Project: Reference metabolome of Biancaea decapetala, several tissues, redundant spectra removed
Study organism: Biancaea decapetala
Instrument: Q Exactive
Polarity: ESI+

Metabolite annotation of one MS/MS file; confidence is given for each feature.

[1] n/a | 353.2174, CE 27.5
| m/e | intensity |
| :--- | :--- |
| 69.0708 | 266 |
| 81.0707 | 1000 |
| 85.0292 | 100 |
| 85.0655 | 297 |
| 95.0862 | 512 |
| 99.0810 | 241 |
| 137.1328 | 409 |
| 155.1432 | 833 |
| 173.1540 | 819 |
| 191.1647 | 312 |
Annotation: Likely formula C16H32O8 ([M+H]+, ion C16H33O8+). Likely class: Fatty Acyls. Confidence 0.98.
Fragment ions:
69.0708 C5H9+
81.0707 C6H9+
85.0292 C4H5O2+
85.0655 C5H9O+
95.0862 C7H11+
99.0810 C6H11O+
137.1328 C10H17+
155.1432 C10H19O+
173.1540 C10H21O2+
191.1647 C10H23O3+

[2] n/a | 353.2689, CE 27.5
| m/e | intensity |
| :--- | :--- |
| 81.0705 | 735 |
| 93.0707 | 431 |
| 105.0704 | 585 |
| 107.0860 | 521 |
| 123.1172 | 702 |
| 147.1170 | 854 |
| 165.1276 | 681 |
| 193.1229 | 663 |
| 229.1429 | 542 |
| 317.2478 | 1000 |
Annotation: Ion formula C21H37O4+; adduct and structure open. Confidence 1.00.
Fragment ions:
81.0705 C6H9+
93.0707 C7H9+
105.0704 C8H9+
107.0860 C8H11+
123.1172 C9H15+
147.1170 C11H15+
165.1276 C11H17O+
193.1229 C12H17O2+
229.1429 C12H21O4+
317.2478 C21H33O2+ loss of 2 H2O

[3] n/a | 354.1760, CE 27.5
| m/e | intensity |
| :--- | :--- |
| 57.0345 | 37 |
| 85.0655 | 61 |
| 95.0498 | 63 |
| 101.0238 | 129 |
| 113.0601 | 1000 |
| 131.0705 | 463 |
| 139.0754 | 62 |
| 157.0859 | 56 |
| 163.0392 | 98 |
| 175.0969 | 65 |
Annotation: Likely formula C14H24O9 ([M+NH4]+, ion C14H28NO9+). Confidence 0.95.
Fragment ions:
85.0655 C5H9O+
95.0498 C6H7O+
101.0238 C4H5O3+
113.0601 C6H9O2+
131.0705 C6H11O3+
139.0754 C8H11O2+
157.0859 C8H13O3+
163.0392 C9H7O3+
175.0969 C8H15O4+

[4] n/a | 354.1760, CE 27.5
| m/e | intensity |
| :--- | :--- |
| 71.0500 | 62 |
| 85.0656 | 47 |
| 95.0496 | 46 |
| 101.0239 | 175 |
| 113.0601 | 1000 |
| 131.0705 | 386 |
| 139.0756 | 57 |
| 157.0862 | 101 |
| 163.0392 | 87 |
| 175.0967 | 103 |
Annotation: Likely formula C14H24O9 ([M+NH4]+, ion C14H28NO9+). Confidence 0.95.
Fragment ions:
71.0500 C4H7O+
85.0656 C5H9O+
95.0496 C6H7O+
101.0239 C4H5O3+
113.0601 C6H9O2+
131.0705 C6H11O3+
139.0756 C8H11O2+
157.0862 C8H13O3+
163.0392 C9H7O3+
175.0967 C8H15O4+

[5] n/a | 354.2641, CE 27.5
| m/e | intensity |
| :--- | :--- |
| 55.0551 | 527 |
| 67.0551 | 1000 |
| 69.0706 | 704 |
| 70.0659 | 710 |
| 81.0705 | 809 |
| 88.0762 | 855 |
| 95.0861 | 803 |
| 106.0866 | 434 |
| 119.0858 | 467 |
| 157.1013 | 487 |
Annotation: Ion formula C20H36NO4+; adduct and structure open. Confidence 1.00.
Fragment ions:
55.0551 C4H7+
67.0551 C5H7+
69.0706 C5H9+
81.0705 C6H9+
95.0861 C7H11+
119.0858 C9H11+
157.1013 C12H13+

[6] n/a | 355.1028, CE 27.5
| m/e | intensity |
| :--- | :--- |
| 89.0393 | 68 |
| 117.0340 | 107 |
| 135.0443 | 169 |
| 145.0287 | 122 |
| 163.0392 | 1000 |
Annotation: Level 2: Chlorogenic Acid | C16H18O9 | [M+H]+ | c1cc(O)c(O)cc1C=CC(=O)OC1CC(O)(C(=O)O)CC(O)C1O Could also be Cryptochlorogenic acid (O=C(C=Cc1ccc(O)c(O)c1)OC1C(O)CC(O)(C(=O)O)CC1O). (Organooxygen compounds).
Fragment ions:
89.0393 C7H5+
117.0340 C8H5O+
135.0443 C8H7O2+
145.0287 C9H5O2+
163.0392 C9H7O3+

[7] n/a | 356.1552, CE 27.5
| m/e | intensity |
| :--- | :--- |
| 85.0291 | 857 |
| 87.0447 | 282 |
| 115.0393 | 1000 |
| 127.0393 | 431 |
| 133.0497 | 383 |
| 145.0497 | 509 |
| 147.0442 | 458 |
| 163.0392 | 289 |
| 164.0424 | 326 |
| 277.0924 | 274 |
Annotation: Likely formula C13H22O10 ([M+NH4]+, ion C13H26NO10+). Confidence 0.95.
Fragment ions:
85.0291 C4H5O2+
87.0447 C4H7O2+
115.0393 C5H7O3+
127.0393 C6H7O3+
133.0497 C5H9O4+
145.0497 C6H9O4+
147.0442 C9H7O2+
163.0392 C9H7O3+
277.0924 C11H17O8+ loss of C2H9NO2

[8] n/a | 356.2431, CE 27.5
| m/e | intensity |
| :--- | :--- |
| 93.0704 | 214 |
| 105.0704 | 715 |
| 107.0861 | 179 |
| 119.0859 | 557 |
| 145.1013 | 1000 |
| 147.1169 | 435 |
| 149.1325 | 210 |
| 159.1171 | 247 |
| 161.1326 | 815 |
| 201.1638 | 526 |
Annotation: Likely formula C19H30O5 ([M+NH4]+, ion C19H34NO5+). Confidence 0.99.
Fragment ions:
93.0704 C7H9+
105.0704 C8H9+
107.0861 C8H11+
119.0859 C9H11+
145.1013 C11H13+
147.1169 C11H15+
149.1325 C11H17+
159.1171 C12H15+
161.1326 C12H17+

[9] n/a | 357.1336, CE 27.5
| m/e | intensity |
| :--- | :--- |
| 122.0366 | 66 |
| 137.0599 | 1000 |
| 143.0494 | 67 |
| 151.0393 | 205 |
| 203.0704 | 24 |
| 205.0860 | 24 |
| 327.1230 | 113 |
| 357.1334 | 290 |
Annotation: Ion formula C20H21O6+; adduct and structure open. Confidence 1.00.
Fragment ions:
137.0599 C8H9O2+
143.0494 C10H7O+
151.0393 C8H7O3+
327.1230 C19H19O5+ loss of CH2O
357.1334 C20H21O6+ (precursor)
Ranked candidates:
Pluviatilol, COc1cc(C2OCC3C(c4ccc5c(c4)OCO5)OCC23)ccc1O as [M+H]+ 0.30
6-hydroxypinoresinol, COc1cc(C2OCC3C2COC3(O)c2ccc(O)c(OC)c2)ccc1O as [M+H-H2O]+ 0.22
4alpha-hydroxypinoresinol, COc1cc(C2OC(O)C3C(c4ccc(O)c(OC)c4)OCC23)ccc1O as [M+H-H2O]+ 0.08
COc1cc(C2OCC3(OC3c3ccc(O)c(OC)c3)C2CO)ccc1O as [M+H-H2O]+ 0.05
not listed 0.35

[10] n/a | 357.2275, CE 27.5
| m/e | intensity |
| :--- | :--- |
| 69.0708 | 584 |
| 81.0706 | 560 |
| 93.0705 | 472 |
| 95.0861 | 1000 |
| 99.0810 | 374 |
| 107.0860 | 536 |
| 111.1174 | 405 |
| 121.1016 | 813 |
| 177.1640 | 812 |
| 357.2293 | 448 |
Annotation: Ion formula C19H33O6+; adduct and structure open. Confidence 1.00.
Fragment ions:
69.0708 C5H9+
81.0706 C6H9+
93.0705 C7H9+
95.0861 C7H11+
99.0810 C6H11O+
107.0860 C8H11+
111.1174 C8H15+
121.1016 C9H13+
177.1640 C13H21+
357.2293 C19H33O6+ (precursor)

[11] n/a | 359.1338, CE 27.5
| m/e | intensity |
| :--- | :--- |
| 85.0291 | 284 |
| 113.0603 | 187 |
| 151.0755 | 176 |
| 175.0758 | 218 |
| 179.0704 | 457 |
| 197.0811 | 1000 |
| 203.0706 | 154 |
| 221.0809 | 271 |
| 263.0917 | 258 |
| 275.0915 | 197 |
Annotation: Likely formula C16H22O9 ([M+H]+, ion C16H23O9+). Confidence 0.99.
Fragment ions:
85.0291 C4H5O2+
113.0603 C6H9O2+
151.0755 C9H11O2+
175.0758 C11H11O2+
179.0704 C10H11O3+
197.0811 C10H13O4+
221.0809 C12H13O4+
263.0917 C14H15O5+ loss of C2H8O4
275.0915 C15H15O5+ loss of CH8O4

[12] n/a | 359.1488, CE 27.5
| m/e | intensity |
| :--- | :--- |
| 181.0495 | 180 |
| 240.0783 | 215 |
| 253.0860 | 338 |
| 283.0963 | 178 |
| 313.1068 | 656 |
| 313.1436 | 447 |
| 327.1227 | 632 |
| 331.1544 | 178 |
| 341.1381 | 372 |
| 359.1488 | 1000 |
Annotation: Likely formula C20H22O6 ([M+H]+, ion C20H23O6+). Likely class: 2-arylbenzofuran flavonoids. Confidence 0.99.
Fragment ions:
181.0495 C9H9O4+
240.0783 C15H12O3+•
253.0860 C16H13O3+
283.0963 C17H15O4+ loss of C3H8O2
313.1068 C18H17O5+ loss of C2H6O
313.1436 C19H21O4+ loss of CH2O2
327.1227 C19H19O5+ loss of CH4O
331.1544 C19H23O5+ loss of CO
341.1381 C20H21O5+ loss of H2O
359.1488 C20H23O6+ (precursor)
Ranked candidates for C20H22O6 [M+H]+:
COc1cc(-c2cc3cc(CCCO)cc(OC)c3o2)cc(OC)c1O 0.44
not listed 0.56

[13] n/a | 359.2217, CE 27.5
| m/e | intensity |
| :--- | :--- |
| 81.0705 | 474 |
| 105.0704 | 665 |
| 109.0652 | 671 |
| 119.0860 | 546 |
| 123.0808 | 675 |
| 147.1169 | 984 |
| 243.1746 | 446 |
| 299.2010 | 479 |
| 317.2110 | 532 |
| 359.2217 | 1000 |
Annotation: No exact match. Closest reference: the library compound, CC(=O)OCC(=CC(=O)O)CCC1=C(C)CC(=O)C2C(C)(C)CCCC12C ([M+H]+ 377.2323), shifted by -18.0106 (-H2O). Ion formula C22H31O4+. The formula is firmer than the structure.
Fragment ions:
81.0705 C6H9+
105.0704 C8H9+
109.0652 C7H9O+
119.0860 C9H11+
123.0808 C8H11O+
147.1169 C11H15+
299.2010 C20H27O2+ loss of C2H4O2
317.2110 C20H29O3+ loss of C2H2O
359.2217 C22H31O4+ (precursor)

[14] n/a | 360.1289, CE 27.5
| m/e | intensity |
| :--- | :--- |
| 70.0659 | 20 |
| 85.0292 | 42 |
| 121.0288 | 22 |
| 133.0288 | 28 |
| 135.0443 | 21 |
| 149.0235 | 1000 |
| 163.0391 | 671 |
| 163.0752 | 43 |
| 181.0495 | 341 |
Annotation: Ion formula C15H22NO9+; adduct and structure open. Likely class: Organooxygen compounds. Confidence 1.00.
Fragment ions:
85.0292 C4H5O2+
149.0235 C8H5O3+
163.0391 C9H7O3+
163.0752 C10H11O2+
181.0495 C9H9O4+

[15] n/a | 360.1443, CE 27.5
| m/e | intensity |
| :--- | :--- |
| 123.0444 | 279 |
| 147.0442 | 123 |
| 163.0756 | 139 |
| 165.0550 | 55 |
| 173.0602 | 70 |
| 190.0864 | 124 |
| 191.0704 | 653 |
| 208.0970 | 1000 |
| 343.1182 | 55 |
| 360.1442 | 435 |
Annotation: Ion formula C19H22NO6+; adduct and structure open. Likely class: Flavonoids. Confidence 0.99.
Fragment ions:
123.0444 C7H7O2+
147.0442 C9H7O2+
163.0756 C10H11O2+
165.0550 C9H9O3+
173.0602 C11H9O2+
190.0864 C11H12NO2+
191.0704 C11H11O3+
208.0970 C11H14NO3+
343.1182 C19H19O6+ loss of NH3
360.1442 C19H22NO6+ (precursor)

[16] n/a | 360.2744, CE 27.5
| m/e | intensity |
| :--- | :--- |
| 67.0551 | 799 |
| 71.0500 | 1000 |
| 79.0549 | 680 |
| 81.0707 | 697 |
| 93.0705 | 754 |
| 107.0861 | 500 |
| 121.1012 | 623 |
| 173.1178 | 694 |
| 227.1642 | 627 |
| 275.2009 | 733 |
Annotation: Likely formula C19H34O5 ([M+NH4]+, ion C19H38NO5+). Likely class: Fatty Acyls. Confidence 0.94.
Fragment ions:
67.0551 C5H7+
71.0500 C4H7O+
79.0549 C6H7+
81.0707 C6H9+
93.0705 C7H9+
107.0861 C8H11+
121.1012 C9H13+
173.1178 C9H17O3+
227.1642 C13H23O3+
275.2009 C18H27O2+ loss of CH11NO3

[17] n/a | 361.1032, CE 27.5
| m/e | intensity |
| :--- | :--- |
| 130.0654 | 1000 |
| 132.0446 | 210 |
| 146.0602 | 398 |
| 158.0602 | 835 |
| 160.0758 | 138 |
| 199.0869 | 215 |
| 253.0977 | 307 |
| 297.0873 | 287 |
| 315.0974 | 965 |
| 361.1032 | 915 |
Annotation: Likely formula C17H16N2O7 ([M+H]+, ion C17H17N2O7+). Confidence 0.72.
Fragment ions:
130.0654 C9H8N+
132.0446 C8H6NO+
146.0602 C9H8NO+
158.0602 C10H8NO+
160.0758 C10H10NO+
199.0869 C12H11N2O+
253.0977 C15H13N2O2+
297.0873 C16H13N2O4+ loss of CH2O2 + H2O
315.0974 C16H15N2O5+ loss of CH2O2
361.1032 C17H17N2O7+ (precursor)

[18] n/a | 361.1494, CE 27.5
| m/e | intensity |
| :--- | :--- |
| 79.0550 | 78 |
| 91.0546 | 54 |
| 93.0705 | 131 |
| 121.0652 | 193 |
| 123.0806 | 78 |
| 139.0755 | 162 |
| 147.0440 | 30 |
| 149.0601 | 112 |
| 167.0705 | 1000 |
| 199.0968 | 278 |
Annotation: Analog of Dehydrologanin (COC(=O)C1=COC(OC2OC(CO)C(O)C(O)C2O)C2C(C)C(=O)CC12); mass difference -27.9949, -CO. Formula C16H24O9, [M+H]+. The scaffold is a hypothesis.
Fragment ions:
91.0546 C7H7+
93.0705 C7H9+
121.0652 C8H9O+
123.0806 C8H11O+
139.0755 C8H11O2+
149.0601 C9H9O2+
167.0705 C9H11O3+
199.0968 C10H15O4+

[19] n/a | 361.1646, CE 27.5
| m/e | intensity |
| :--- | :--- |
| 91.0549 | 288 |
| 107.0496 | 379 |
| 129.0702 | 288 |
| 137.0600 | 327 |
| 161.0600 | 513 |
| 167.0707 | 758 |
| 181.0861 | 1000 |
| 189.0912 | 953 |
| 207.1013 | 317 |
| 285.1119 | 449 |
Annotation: Ion formula C20H25O6+; adduct and structure open. Confidence 1.00.
Fragment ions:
91.0549 C7H7+
107.0496 C7H7O+
129.0702 C10H9+
137.0600 C8H9O2+
161.0600 C10H9O2+
167.0707 C9H11O3+
181.0861 C10H13O3+
189.0912 C12H13O2+
207.1013 C12H15O3+
285.1119 C17H17O4+ loss of C3H8O2

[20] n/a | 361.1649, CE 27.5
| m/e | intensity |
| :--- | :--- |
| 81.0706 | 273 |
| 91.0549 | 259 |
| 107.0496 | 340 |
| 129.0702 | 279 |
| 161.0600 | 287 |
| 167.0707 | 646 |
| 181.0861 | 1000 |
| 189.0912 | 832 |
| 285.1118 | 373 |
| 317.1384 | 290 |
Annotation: Ion formula C20H25O6+; adduct and structure open. Confidence 1.00.
Fragment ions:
81.0706 C6H9+
91.0549 C7H7+
107.0496 C7H7O+
129.0702 C10H9+
161.0600 C10H9O2+
167.0707 C9H11O3+
181.0861 C10H13O3+
189.0912 C12H13O2+
285.1118 C17H17O4+ loss of C3H8O2
317.1384 C18H21O5+ loss of C2H4O

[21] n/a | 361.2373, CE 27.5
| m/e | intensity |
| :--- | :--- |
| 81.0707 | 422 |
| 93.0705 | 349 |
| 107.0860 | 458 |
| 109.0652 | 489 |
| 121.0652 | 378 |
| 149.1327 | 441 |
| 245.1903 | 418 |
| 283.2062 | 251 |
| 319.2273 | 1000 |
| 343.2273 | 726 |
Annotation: Likely formula C22H32O4 ([M+H]+, ion C22H33O4+). Confidence 0.84.
Fragment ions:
81.0707 C6H9+
93.0705 C7H9+
107.0860 C8H11+
109.0652 C7H9O+
121.0652 C8H9O+
149.1327 C11H17+
245.1903 C17H25O+
283.2062 C20H27O+ loss of C2H6O3
319.2273 C20H31O3+ loss of C2H2O
343.2273 C22H31O3+ loss of H2O
Ranked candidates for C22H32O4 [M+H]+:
CC(=O)OCC12C(=CC(=O)CC1C)CCC1C3CCC(O)C3(C)CCC12 0.07
CC(=O)OC=C1CC2C3CCC4CC(O)CCC4(C)C3CCC2(C)C1=O 0.06
not listed 0.87

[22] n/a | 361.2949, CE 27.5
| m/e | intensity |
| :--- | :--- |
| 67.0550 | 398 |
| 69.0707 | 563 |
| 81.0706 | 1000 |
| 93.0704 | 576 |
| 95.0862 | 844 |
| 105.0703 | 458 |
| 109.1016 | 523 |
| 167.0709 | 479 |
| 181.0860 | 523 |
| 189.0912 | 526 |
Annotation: Likely formula C20H40O5 ([M+H]+, ion C20H41O5+). Confidence 0.92.
Fragment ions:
67.0550 C5H7+
69.0707 C5H9+
81.0706 C6H9+
93.0704 C7H9+
95.0862 C7H11+
105.0703 C8H9+
109.1016 C8H13+

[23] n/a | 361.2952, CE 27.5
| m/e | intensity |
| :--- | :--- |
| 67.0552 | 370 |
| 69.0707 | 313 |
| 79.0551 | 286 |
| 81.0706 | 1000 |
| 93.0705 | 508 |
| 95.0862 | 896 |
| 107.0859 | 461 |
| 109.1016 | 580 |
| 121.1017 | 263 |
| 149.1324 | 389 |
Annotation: Likely formula C20H40O5 ([M+H]+, ion C20H41O5+). Likely class: Prenol lipids. Confidence 0.96.
Fragment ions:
67.0552 C5H7+
69.0707 C5H9+
79.0551 C6H7+
81.0706 C6H9+
93.0705 C7H9+
95.0862 C7H11+
107.0859 C8H11+
109.1016 C8H13+
121.1017 C9H13+
149.1324 C11H17+

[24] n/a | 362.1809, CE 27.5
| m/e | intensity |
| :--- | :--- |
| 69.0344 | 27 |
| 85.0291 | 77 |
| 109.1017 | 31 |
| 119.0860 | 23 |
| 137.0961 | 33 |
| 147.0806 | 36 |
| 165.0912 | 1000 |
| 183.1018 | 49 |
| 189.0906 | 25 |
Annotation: Likely formula C16H24O8 ([M+NH4]+, ion C16H28NO8+). Confidence 0.99.
Fragment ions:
85.0291 C4H5O2+
165.0912 C10H13O2+
183.1018 C10H15O3+
Ranked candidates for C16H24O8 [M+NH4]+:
CC(C)c1cc(O)c(CO)cc1OC1OC(CO)C(O)C(O)C1O (in silico) 0.14
not listed 0.86

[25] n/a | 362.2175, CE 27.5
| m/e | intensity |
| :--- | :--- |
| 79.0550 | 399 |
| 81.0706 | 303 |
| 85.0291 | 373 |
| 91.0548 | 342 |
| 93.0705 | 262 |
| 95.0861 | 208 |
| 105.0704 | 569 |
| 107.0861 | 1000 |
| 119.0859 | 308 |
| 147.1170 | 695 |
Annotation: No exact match. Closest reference: 2-[(2E)-4-hydroxy-3,7-dimethylocta-2,6-dienoxy]-6-(hydroxymethyl)oxane-3,4,5-triol, CC(C)=CCC(O)C(C)=CCOC1OC(CO)C(O)C(O)C1O ([M+NH4]+ 350.2173), shifted by +12.0000 (+C). Ion C17H32NO7+, neutral C17H28O7. The scaffold is a hypothesis.
Fragment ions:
79.0550 C6H7+
81.0706 C6H9+
85.0291 C4H5O2+
91.0548 C7H7+
93.0705 C7H9+
95.0861 C7H11+
105.0704 C8H9+
107.0861 C8H11+
119.0859 C9H11+
147.1170 C11H15+

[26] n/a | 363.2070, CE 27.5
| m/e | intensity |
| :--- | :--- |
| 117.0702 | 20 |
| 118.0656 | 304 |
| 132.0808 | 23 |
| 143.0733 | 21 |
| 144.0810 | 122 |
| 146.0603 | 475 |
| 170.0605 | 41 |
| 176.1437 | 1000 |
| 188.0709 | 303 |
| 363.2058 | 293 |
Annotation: Best ion formula, uncertain: C23H27N2O2+. Confidence 0.83.
Fragment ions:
118.0656 C8H8N+
144.0810 C10H10N+
146.0603 C9H8NO+
170.0605 C11H8NO+
176.1437 C12H18N+
188.0709 C11H10NO2+
363.2058 C23H27N2O2+ (precursor)

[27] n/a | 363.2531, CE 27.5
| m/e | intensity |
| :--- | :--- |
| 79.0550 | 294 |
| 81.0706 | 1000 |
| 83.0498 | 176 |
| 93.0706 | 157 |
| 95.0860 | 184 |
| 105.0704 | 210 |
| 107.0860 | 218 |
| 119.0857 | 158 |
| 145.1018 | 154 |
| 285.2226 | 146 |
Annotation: Ion formula C22H35O4+; adduct and structure open. Confidence 1.00.
Fragment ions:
79.0550 C6H7+
81.0706 C6H9+
83.0498 C5H7O+
93.0706 C7H9+
95.0860 C7H11+
105.0704 C8H9+
107.0860 C8H11+
119.0857 C9H11+
145.1018 C11H13+
285.2226 C20H29O+ loss of C2H6O3

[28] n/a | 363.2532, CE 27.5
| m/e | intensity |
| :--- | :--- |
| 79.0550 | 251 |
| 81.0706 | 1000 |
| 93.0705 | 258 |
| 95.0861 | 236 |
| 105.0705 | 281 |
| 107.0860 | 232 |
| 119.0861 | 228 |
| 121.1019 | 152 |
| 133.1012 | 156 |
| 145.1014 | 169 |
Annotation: Ion formula C22H35O4+; adduct and structure open. Confidence 1.00.
Fragment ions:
79.0550 C6H7+
81.0706 C6H9+
93.0705 C7H9+
95.0861 C7H11+
105.0705 C8H9+
107.0860 C8H11+
119.0861 C9H11+
121.1019 C9H13+
133.1012 C10H13+
145.1014 C11H13+

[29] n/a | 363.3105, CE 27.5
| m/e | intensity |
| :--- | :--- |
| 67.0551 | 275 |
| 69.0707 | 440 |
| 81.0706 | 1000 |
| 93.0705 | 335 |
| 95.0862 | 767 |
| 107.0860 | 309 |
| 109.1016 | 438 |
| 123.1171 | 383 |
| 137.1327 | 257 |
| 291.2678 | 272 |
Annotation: Likely formula C20H42O5 ([M+H]+, ion C20H43O5+). Confidence 0.93.
Fragment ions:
67.0551 C5H7+
69.0707 C5H9+
81.0706 C6H9+
93.0705 C7H9+
95.0862 C7H11+
107.0860 C8H11+
109.1016 C8H13+
123.1171 C9H15+
137.1327 C10H17+
291.2678 C20H35O+ loss of H8O4

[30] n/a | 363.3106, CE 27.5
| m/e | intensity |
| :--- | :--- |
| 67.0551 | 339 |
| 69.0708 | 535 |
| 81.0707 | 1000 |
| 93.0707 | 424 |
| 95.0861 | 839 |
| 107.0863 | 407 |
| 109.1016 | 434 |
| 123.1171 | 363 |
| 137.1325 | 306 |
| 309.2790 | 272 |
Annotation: Likely formula C20H42O5 ([M+H]+, ion C20H43O5+). Confidence 0.93.
Fragment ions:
67.0551 C5H7+
69.0708 C5H9+
81.0707 C6H9+
93.0707 C7H9+
95.0861 C7H11+
107.0863 C8H11+
109.1016 C8H13+
123.1171 C9H15+
137.1325 C10H17+
309.2790 C20H37O2+ loss of 3 H2O

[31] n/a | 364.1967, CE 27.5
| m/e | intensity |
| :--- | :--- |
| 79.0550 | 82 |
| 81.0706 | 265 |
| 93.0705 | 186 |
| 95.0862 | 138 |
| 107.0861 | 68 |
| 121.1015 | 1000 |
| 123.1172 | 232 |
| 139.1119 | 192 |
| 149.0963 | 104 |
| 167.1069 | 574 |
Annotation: Likely formula C16H26O8 ([M+NH4]+, ion C16H30NO8+). Confidence 0.99.
Fragment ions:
79.0550 C6H7+
81.0706 C6H9+
93.0705 C7H9+
95.0862 C7H11+
107.0861 C8H11+
121.1015 C9H13+
123.1172 C9H15+
139.1119 C9H15O+
149.0963 C10H13O+
167.1069 C10H15O2+

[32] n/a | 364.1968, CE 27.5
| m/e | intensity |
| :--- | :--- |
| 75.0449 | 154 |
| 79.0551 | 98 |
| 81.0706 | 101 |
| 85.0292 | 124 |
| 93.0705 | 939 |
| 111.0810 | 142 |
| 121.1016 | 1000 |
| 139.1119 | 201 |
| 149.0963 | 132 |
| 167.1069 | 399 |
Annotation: [M+NH4]+ of [(2S,3R,4S,5S,6R)-3,4,5-trihydroxy-6-(hydroxymethyl)oxan-2-yl] (2E,6E)-8-hydroxy-2,6-dimethylocta-2,6-dienoate (C16H26O8); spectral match. CC(=CCO)CCC=C(C)C(=O)OC1OC(CO)C(O)C(O)C1O Isomers are not excluded. Compound class: Lipids and lipid-like molecules > Prenol lipids.
Fragment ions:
75.0449 C3H7O2+
79.0551 C6H7+
81.0706 C6H9+
85.0292 C4H5O2+
93.0705 C7H9+
111.0810 C7H11O+
121.1016 C9H13+
139.1119 C9H15O+
149.0963 C10H13O+
167.1069 C10H15O2+

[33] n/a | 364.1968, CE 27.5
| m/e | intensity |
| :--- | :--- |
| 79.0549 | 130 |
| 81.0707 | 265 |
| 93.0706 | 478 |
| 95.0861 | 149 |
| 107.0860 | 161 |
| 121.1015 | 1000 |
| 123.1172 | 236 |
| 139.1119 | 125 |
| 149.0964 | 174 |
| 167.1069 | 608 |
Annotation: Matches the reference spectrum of [(2S,3R,4S,5S,6R)-3,4,5-trihydroxy-6-(hydroxymethyl)oxan-2-yl] (2E,6E)-8-hydroxy-2,6-dimethylocta-2,6-dienoate. Formula C16H26O8, ion [M+NH4]+, structure CC(=CCO)CCC=C(C)C(=O)OC1OC(CO)C(O)C(O)C1O. Stereochemistry is not determined. Belongs to Prenol lipids.
Fragment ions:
79.0549 C6H7+
81.0707 C6H9+
93.0706 C7H9+
95.0861 C7H11+
107.0860 C8H11+
121.1015 C9H13+
123.1172 C9H15+
139.1119 C9H15O+
149.0964 C10H13O+
167.1069 C10H15O2+

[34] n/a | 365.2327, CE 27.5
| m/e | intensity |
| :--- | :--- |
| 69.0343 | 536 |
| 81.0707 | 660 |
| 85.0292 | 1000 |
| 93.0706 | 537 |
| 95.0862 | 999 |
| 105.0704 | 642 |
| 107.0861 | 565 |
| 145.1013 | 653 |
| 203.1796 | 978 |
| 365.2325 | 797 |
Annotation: Ion formula C21H33O5+; adduct and structure open. Confidence 0.99.
Fragment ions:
69.0343 C4H5O+
81.0707 C6H9+
85.0292 C4H5O2+
93.0706 C7H9+
95.0862 C7H11+
105.0704 C8H9+
107.0861 C8H11+
145.1013 C11H13+
203.1796 C15H23+
365.2325 C21H33O5+ (precursor)

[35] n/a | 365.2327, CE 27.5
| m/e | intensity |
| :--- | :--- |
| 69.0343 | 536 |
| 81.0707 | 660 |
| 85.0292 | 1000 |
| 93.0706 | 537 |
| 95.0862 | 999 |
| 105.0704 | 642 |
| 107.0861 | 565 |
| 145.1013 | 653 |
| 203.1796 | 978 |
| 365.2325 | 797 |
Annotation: Ion formula C21H33O5+; adduct and structure open. Confidence 0.99.
Fragment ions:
69.0343 C4H5O+
81.0707 C6H9+
85.0292 C4H5O2+
93.0706 C7H9+
95.0862 C7H11+
105.0704 C8H9+
107.0861 C8H11+
145.1013 C11H13+
203.1796 C15H23+
365.2325 C21H33O5+ (precursor)

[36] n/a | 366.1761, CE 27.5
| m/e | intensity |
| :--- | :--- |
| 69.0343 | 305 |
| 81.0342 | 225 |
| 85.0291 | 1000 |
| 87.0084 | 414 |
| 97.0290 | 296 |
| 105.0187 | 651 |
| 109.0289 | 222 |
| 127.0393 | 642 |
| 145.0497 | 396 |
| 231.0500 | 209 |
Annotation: Likely formula C15H24O9 ([M+NH4]+, ion C15H28NO9+). Confidence 1.00.
Fragment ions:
69.0343 C4H5O+
81.0342 C5H5O+
85.0291 C4H5O2+
87.0084 C3H3O3+
97.0290 C5H5O2+
105.0187 C3H5O4+
109.0289 C6H5O2+
127.0393 C6H7O3+
145.0497 C6H9O4+
Ranked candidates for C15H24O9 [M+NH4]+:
CCC=CCCOC1OC(COC(=O)CC(=O)O)C(O)C(O)C1O 0.43
not listed 0.57

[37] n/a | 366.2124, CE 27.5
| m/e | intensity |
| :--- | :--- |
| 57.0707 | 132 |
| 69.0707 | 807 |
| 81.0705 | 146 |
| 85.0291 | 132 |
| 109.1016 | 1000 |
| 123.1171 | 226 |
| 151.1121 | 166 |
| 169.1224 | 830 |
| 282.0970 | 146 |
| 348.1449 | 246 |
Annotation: Likely formula C16H28O8 ([M+NH4]+, ion C16H32NO8+). Confidence 0.97.
Fragment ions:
57.0707 C4H9+
69.0707 C5H9+
81.0705 C6H9+
85.0291 C4H5O2+
109.1016 C8H13+
123.1171 C9H15+
151.1121 C10H15O+
169.1224 C10H17O2+

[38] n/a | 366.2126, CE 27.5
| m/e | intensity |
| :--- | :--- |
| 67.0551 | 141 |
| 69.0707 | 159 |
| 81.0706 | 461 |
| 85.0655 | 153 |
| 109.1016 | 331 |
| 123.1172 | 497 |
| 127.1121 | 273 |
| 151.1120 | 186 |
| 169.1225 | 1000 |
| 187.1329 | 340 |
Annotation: Likely formula C16H28O8 ([M+NH4]+, ion C16H32NO8+). Confidence 0.97.
Fragment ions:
67.0551 C5H7+
69.0707 C5H9+
81.0706 C6H9+
85.0655 C5H9O+
109.1016 C8H13+
123.1172 C9H15+
127.1121 C8H15O+
151.1120 C10H15O+
169.1225 C10H17O2+
187.1329 C10H19O3+
